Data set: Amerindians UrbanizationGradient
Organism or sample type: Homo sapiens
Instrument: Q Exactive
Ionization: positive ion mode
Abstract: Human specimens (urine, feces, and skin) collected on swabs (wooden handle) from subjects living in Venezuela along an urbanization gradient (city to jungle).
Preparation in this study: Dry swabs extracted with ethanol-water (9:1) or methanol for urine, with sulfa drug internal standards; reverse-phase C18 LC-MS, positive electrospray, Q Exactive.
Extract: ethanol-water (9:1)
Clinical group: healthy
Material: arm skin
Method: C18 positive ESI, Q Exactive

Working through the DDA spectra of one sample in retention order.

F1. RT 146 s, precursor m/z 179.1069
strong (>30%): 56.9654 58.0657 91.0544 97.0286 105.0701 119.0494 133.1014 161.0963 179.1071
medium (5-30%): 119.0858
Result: Composition C11H15O2+; not identified further.
Fragment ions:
179.1071 precursor
161.0963 C11H13O+ loss of H2O
133.1014 C10H13+ loss of CH2O2
119.0858 C9H11+ loss of C2H4O2
119.0494 C8H7O+ loss of C3H8O
105.0701 C8H9+ loss of C3H6O2
97.0286 C5H5O2+ loss of C6H10
91.0544 C7H7+ loss of C4H8O2

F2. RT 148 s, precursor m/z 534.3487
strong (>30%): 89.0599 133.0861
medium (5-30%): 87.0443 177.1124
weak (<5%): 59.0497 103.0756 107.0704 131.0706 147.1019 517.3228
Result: Ion C23H52NO12+, likely [M+NH4]+ of C23H48O12; structure open. Likely class: Organooxygen compounds.
Candidates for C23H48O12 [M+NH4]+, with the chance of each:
CC(O)COCCOCCOCCOCCOCCOCCOCCOCCOCCOCCO (30%)
COCCOCCOCCOCCOCCOCCOCCOCCOCCOCCOCCO (28%)
OCCCOCCOCCOCCOCCOCCOCCOCCOCCOCCOCCO (12%)
CC(CO)OCCOCCOCCOCCOCCOCCOCCOCCOCCOCCO (in silico) (3%)
other (27%)
Fragment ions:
177.1124 C8H17O4+
133.0861 C6H13O3+
89.0599 C4H9O2+
87.0443 C4H7O2+

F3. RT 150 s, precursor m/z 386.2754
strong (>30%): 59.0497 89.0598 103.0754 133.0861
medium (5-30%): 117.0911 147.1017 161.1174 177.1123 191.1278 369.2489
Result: Ion C17H40NO8+, likely [M+NH4]+ of C17H36O8; structure open. Likely class: Organooxygen compounds.
Fragment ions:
369.2489 C17H37O8+ loss of NH3
191.1278 C9H19O4+
177.1123 C8H17O4+
161.1174 C8H17O3+
147.1017 C7H15O3+
133.0861 C6H13O3+
117.0911 C6H13O2+
103.0754 C5H11O2+
89.0598 C4H9O2+
59.0497 C3H7O+

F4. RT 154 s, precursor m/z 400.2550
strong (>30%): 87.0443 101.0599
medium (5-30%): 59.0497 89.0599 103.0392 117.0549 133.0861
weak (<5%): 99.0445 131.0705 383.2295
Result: Ion C17H38NO9+, likely [M+NH4]+ of C17H34O9; structure open.
Candidates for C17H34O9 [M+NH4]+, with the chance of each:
COCCOCCOCCOCCOCCOCCOCCC(=O)OC (16%)
CCOC(=O)CCOCCOCCOCCOCCOCCOCCO (12%)
other (72%)
Fragment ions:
133.0861 C6H13O3+
131.0705 C6H11O3+
117.0549 C5H9O3+
103.0392 C4H7O3+
101.0599 C5H9O2+
89.0599 C4H9O2+
87.0443 C4H7O2+
59.0497 C3H7O+

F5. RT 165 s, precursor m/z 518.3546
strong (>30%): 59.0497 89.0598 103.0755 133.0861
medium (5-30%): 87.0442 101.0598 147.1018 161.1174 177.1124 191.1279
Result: Ion C23H52NO11+, likely [M+NH4]+ of C23H48O11; structure open. Likely class: Organooxygen compounds.
Candidates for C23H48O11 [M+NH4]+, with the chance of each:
CC(CO)OCC(C)OCC(C)OCCOCCOCCOCCOCCOCCOCCO (in silico) (16%)
other (84%)
Fragment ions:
191.1279 C9H19O4+
177.1124 C8H17O4+
161.1174 C8H17O3+
147.1018 C7H15O3+
133.0861 C6H13O3+
103.0755 C5H11O2+
101.0598 C5H9O2+
89.0598 C4H9O2+
87.0442 C4H7O2+
59.0497 C3H7O+

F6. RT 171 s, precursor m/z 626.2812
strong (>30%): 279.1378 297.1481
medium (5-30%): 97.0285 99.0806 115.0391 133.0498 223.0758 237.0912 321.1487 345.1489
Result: Ion C30H44NO13+, likely [M+NH4]+ of C30H40O13; structure open.
Fragment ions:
321.1487 C21H21O3+
297.1481 C19H21O3+
279.1378 C19H19O2+
237.0912 C16H13O2+
223.0758 C15H11O2+
133.0498 C5H9O4+
115.0391 C5H7O3+
99.0806 C6H11O+
97.0285 C5H5O2+

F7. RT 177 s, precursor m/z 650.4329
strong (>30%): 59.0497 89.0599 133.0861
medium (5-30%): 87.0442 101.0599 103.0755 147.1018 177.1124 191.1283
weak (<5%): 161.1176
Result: Ion C29H64NO14+, likely [M+NH4]+ of C29H60O14; structure open. Likely class: Organooxygen compounds.
Fragment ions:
191.1283 C9H19O4+
177.1124 C8H17O4+
161.1176 C8H17O3+
147.1018 C7H15O3+
133.0861 C6H13O3+
103.0755 C5H11O2+
101.0599 C5H9O2+
89.0599 C4H9O2+
87.0442 C4H7O2+
59.0497 C3H7O+

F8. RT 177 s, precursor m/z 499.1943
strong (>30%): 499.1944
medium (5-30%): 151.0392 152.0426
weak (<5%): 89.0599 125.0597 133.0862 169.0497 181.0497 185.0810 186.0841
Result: Ion C25H32NaO9+, likely [M+Na]+ of C25H32O9; structure open. This ion alone may not settle the call.
Fragment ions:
499.1944 precursor
185.0810 C9H13O4+
181.0497 C9H9O4+
169.0497 C8H9O4+
151.0392 C8H7O3+
133.0862 C6H13O3+
125.0597 C7H9O2+
89.0599 C4H9O2+

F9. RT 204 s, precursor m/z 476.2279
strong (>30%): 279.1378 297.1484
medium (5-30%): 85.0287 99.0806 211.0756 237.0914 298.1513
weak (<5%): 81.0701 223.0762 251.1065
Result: Ion C25H34NO8+, likely [M+NH4]+ of C25H30O8; structure open.
Candidates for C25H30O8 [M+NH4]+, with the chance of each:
O=C1CCCCc2ccc(O)c(c2)-c2cc(ccc2OC2OC(CO)C(O)C(O)C2O)CC1 (14%)
O=C1CCCCc2ccc(OC3OC(CO)C(O)C(O)C3O)c(c2)Oc2ccc(cc2)CC1 (11%)
other (75%)
Fragment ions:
297.1484 C19H21O3+
279.1378 C19H19O2+
251.1065 C17H15O2+
237.0914 C16H13O2+
223.0762 C15H11O2+
211.0756 C14H11O2+
99.0806 C6H11O+
85.0287 C4H5O2+
81.0701 C6H9+

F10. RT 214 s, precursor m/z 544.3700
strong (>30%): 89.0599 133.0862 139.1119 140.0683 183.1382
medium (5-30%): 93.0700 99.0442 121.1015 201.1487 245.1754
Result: Ion C25H54NO11+, likely [M+NH4]+ of C25H50O11; structure open.
Fragment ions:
245.1754 C13H25O4+
201.1487 C11H21O3+
183.1382 C11H19O2+
139.1119 C9H15O+
133.0862 C6H13O3+
121.1015 C9H13+
99.0442 C5H7O2+
93.0700 C7H9+
89.0599 C4H9O2+

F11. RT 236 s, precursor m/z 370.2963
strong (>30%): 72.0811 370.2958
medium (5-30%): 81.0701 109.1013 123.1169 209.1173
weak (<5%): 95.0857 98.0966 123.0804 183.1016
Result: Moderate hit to Methyl 1,2,2,6,6-pentamethyl-4-piperidinyl sebacate, COC(=O)CCCCCCCCC(=O)OC1CC(C)(C)N(C)C(C)(C)C1; C21H39NO4 as [M+H]+. The formula is firmer than the structure.
Fragment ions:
370.2958 precursor
123.1169 C9H15+
98.0966 C6H12N+
95.0857 C7H11+
81.0701 C6H9+
72.0811 C4H10N+

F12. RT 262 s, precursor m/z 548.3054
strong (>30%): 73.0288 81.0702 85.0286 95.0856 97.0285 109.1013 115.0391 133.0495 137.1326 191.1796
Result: Ion C26H46NO11+, likely [M+NH4]+ of C26H42O11; structure open. Likely class: Prenol lipids.
Fragment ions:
191.1796 C14H23+
137.1326 C10H17+
133.0495 C5H9O4+
115.0391 C5H7O3+
109.1013 C8H13+
97.0285 C5H5O2+
95.0856 C7H11+
85.0286 C4H5O2+
81.0702 C6H9+
73.0288 C3H5O2+

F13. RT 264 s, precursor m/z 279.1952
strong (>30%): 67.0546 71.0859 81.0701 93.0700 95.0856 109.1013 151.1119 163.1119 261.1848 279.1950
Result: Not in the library, but it fragments like FA 18:3;O offset by -16.0313 = -CH4. Ion C17H27O3+, neutral C17H26O3. Treat the relationship as a lead only.
Fragment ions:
279.1950 precursor
261.1848 C17H25O2+ loss of H2O
163.1119 C11H15O+
151.1119 C10H15O+
109.1013 C8H13+
95.0856 C7H11+
93.0700 C7H9+
81.0701 C6H9+
71.0859 C5H11+
67.0546 C5H7+

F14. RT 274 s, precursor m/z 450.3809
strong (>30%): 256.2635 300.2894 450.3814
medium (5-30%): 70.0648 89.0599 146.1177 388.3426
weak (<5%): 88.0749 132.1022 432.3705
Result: Ion C24H52NO6+, likely [M+H]+ of C24H51NO6; structure open.
Candidates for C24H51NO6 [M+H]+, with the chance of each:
CCCCCCCCCCCCN(CCOCCOCCO)CCOCCOCCO (16%)
CCCCCCCCCCCCN(CCOCCO)CCOCCOCCOCCO (in silico) (15%)
other (69%)
Fragment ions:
450.3814 precursor
432.3705 C24H50NO5+ loss of H2O
388.3426 C22H46NO4+ loss of C2H6O2
300.2894 C18H38NO2+
256.2635 C16H34NO+
146.1177 C7H16NO2+
132.1022 C6H14NO2+
88.0749 C4H10NO+
70.0648 C4H8N+

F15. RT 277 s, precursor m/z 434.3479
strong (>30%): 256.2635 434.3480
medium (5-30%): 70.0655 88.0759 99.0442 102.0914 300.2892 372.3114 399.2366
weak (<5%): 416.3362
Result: Formula C23H47NO6 ([M+H]+), rings plus double bonds: 1. No structure assigned.
Fragment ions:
434.3480 precursor
416.3362 C23H46NO5+ loss of H2O
372.3114 C21H42NO4+ loss of C2H6O2
300.2892 C18H38NO2+
256.2635 C16H34NO+
102.0914 C5H12NO+
99.0442 C5H7O2+
88.0759 C4H10NO+
70.0655 C4H8N+

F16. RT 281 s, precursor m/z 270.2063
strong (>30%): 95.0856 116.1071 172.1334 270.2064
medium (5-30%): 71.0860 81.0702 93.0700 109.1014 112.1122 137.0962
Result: Composition C15H28NO3+; not identified further.
Fragment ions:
270.2064 precursor
172.1334 C9H18NO2+ loss of C6H10O
137.0962 C9H13O+
116.1071 C6H14NO+
112.1122 C7H14N+
109.1014 C8H13+
95.0856 C7H11+
93.0700 C7H9+
81.0702 C6H9+
71.0860 C5H11+

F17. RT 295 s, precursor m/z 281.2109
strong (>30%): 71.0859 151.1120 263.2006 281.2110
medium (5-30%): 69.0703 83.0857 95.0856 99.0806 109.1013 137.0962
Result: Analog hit: FA 18:2;O3 | [M+H-2H2O]+ | delta -12.0000 | -C. Ion formula C17H29O3+. The scaffold is a hypothesis.
Fragment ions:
281.2110 precursor
263.2006 C17H27O2+ loss of H2O
151.1120 C10H15O+
137.0962 C9H13O+
109.1013 C8H13+
95.0856 C7H11+
83.0857 C6H11+
71.0859 C5H11+
69.0703 C5H9+

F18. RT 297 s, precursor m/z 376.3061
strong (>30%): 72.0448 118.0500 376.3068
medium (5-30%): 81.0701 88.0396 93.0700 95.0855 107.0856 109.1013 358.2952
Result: Best ion formula, uncertain: C20H42NO5+.
Fragment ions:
376.3068 precursor
358.2952 C20H40NO4+ loss of H2O
118.0500 C4H8NO3+
109.1013 C8H13+
107.0856 C8H11+
95.0855 C7H11+
93.0700 C7H9+
88.0396 C3H6NO2+
81.0701 C6H9+
72.0448 C3H6NO+

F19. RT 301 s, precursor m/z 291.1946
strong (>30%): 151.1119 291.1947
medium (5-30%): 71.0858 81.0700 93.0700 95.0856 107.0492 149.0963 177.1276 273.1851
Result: Level 3: related to FA 18:3;O, with -H4 (-4.0313 Da). Likely C18H26O3, observed as [M+H]+. The link is tentative.
Fragment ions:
291.1947 precursor
273.1851 C18H25O2+ loss of H2O
151.1119 C10H15O+
149.0963 C10H13O+
107.0492 C7H7O+
95.0856 C7H11+
93.0700 C7H9+
81.0700 C6H9+
71.0858 C5H11+

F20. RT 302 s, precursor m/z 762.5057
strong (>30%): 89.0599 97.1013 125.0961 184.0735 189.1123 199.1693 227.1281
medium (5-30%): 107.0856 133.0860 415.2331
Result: Formula only (level 4): ion C43H73NO8P+; adduct uncertain.
Fragment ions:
227.1281 C12H19O4+
199.1693 C12H23O2+
189.1123 C9H17O4+
184.0735 C5H15NO4P+
107.0856 C8H11+
97.1013 C7H13+

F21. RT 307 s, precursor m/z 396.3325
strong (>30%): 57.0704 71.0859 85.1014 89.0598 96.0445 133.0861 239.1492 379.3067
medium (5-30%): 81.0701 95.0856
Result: Composition C20H46NO6+; not identified further. Likely class: Organooxygen compounds.
Fragment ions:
379.3067 C20H43O6+ loss of NH3
239.1492 C10H23O6+
133.0861 C6H13O3+
95.0856 C7H11+
89.0598 C4H9O2+
85.1014 C6H13+
81.0701 C6H9+
71.0859 C5H11+
57.0704 C4H9+

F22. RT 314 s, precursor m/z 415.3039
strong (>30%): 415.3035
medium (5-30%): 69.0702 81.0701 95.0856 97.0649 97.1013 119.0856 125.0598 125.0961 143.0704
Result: Ion C21H44NaO6+, likely [M+Na]+ of C21H44O6; structure open. Likely class: Organooxygen compounds. This ion alone may not settle the call.
Fragment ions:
415.3035 precursor
143.0704 C7H11O3+
125.0598 C7H9O2+
119.0856 C9H11+
97.1013 C7H13+
97.0649 C6H9O+
95.0856 C7H11+
81.0701 C6H9+
69.0702 C5H9+

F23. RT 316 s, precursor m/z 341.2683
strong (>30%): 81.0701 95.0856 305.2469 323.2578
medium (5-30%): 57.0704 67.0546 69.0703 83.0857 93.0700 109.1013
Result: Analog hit: 8-hydroxy-8-(3-octyloxiran-2-yl)octanoic acid | CCCCCCCCC1OC1C(O)CCCCCCC(=O)O | [M+H-H2O]+ | delta +44.0262 | +C2H4O. That gives C20H37O4+. The scaffold is a hypothesis.
Fragment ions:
323.2578 C20H35O3+ loss of H2O
305.2469 C20H33O2+ loss of 2 H2O
109.1013 C8H13+
95.0856 C7H11+
93.0700 C7H9+
83.0857 C6H11+
81.0701 C6H9+
69.0703 C5H9+
67.0546 C5H7+
57.0704 C4H9+

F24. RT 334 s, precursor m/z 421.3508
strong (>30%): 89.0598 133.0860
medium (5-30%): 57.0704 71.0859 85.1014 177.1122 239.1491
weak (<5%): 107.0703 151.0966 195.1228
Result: Ion C23H49O6+, likely [M+H]+ of C23H48O6; structure open. Likely class: Organooxygen compounds.
Candidates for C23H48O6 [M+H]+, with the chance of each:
2-[2-[2-[2-(2-tridecoxyethoxy)ethoxy]ethoxy]ethoxy]ethanol, CCCCCCCCCCCCCOCCOCCOCCOCCOCCO (48%)
other (52%)
Fragment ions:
239.1491 C10H23O6+
195.1228 C8H19O5+
151.0966 C6H15O4+
85.1014 C6H13+
71.0859 C5H11+
57.0704 C4H9+

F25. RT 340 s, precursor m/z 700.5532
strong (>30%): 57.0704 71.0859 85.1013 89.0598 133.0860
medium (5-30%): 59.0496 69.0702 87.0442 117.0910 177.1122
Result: Ion C36H78NO11+, likely [M+NH4]+ of C36H74O11; structure open. Likely class: Organooxygen compounds.
Candidates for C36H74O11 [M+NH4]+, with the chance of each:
CCCCCCCCCCCCCOCCOCCOCCOCCOCCOCCOCCOCCOCCOCCOC(C)C (11%)
CCCCCCCCCCCCCOCC(C)OCC(C)OCC(C)OCCOCCOCCOCCOCCOCCOCCO (8%)
CCCCCCCCCCCCCCCCOCCOCCOCCOCCOCCOCCOCCOCCOCCOCCO (5%)
other (76%)
Fragment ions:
177.1122 C8H17O4+
133.0860 C6H13O3+
117.0910 C6H13O2+
89.0598 C4H9O2+
87.0442 C4H7O2+
85.1013 C6H13+
71.0859 C5H11+
69.0702 C5H9+
59.0496 C3H7O+
57.0704 C4H9+

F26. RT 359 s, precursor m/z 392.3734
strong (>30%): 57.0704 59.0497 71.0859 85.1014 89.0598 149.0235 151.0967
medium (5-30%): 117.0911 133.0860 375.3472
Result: Ion C22H50NO4+, likely [M+NH4]+ of C22H46O4; structure open. Likely class: Organooxygen compounds.
Candidates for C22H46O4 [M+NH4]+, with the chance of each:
CCCCCCCCCCCCCOCC(C)OCC(C)OCC(C)O (in silico) (10%)
other (90%)
Fragment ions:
375.3472 C22H47O4+ loss of NH3
151.0967 C6H15O4+
117.0911 C6H13O2+
85.1014 C6H13+
71.0859 C5H11+
59.0497 C3H7O+
57.0704 C4H9+

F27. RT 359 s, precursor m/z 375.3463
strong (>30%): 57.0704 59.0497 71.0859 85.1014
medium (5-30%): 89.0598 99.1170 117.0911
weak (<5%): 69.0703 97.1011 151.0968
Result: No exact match. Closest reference: MG 18:0 ([M+H]+ 359.3156), shifted by +16.0313 (+CH4). Likely C22H46O4, observed as [M+H]+. The scaffold is a hypothesis.
Fragment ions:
99.1170 C7H15+
97.1011 C7H13+
85.1014 C6H13+
71.0859 C5H11+
69.0703 C5H9+
57.0704 C4H9+

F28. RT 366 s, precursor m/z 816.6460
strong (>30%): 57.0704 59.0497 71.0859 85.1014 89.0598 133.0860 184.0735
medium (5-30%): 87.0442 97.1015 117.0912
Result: Fragments are those of a phosphatidylcholine. Mass fits PC 38:1, C46H90NO8P, as [M+H]+. Only the total of carbons and double bonds is known.
Fragment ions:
184.0735 C5H15NO4P+
117.0912 C6H13O2+
97.1015 C7H13+
87.0442 C4H7O2+
85.1014 C6H13+
71.0859 C5H11+
59.0497 C3H7O+
57.0704 C4H9+

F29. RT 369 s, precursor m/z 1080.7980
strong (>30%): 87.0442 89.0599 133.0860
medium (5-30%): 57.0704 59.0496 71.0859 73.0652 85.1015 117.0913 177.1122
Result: Ion C54H114NO19+, likely [M+NH4]+ of C54H110O19; structure open. Likely class: Organooxygen compounds.
Candidates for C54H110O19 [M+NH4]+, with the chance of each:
CCCCCCCCCCCCCCCCCCOCCOCCOCCOCCOCCOCCOCCOCCOCCOCCOCCOCCOCCOCCOCCOCCOCCOCCO (44%)
other (56%)
Fragment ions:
177.1122 C8H17O4+
133.0860 C6H13O3+
117.0913 C6H13O2+
89.0599 C4H9O2+
87.0442 C4H7O2+
85.1015 C6H13+
73.0652 C4H9O+
71.0859 C5H11+
59.0496 C3H7O+
57.0704 C4H9+

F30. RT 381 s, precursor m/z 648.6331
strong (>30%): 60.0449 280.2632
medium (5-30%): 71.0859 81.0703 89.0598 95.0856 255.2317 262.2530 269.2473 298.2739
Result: Composition C42H82NO3+; not identified further.
Fragment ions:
298.2739 C18H36NO2+
280.2632 C18H34NO+
269.2473 C17H33O2+
262.2530 C18H32N+
255.2317 C16H31O2+
95.0856 C7H11+
81.0703 C6H9+
71.0859 C5H11+
60.0449 C2H6NO+

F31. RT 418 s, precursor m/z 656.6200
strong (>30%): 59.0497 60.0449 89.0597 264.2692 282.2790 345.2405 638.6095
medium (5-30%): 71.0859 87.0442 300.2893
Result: Ion C40H82NO5+, likely [M+H]+ of C40H81NO5; structure open. Likely class: Sphingolipids.
Fragment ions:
638.6095 C40H80NO4+ loss of H2O
300.2893 C18H38NO2+
282.2790 C18H36NO+
264.2692 C18H34N+
87.0442 C4H7O2+
71.0859 C5H11+
60.0449 C2H6NO+
59.0497 C3H7O+
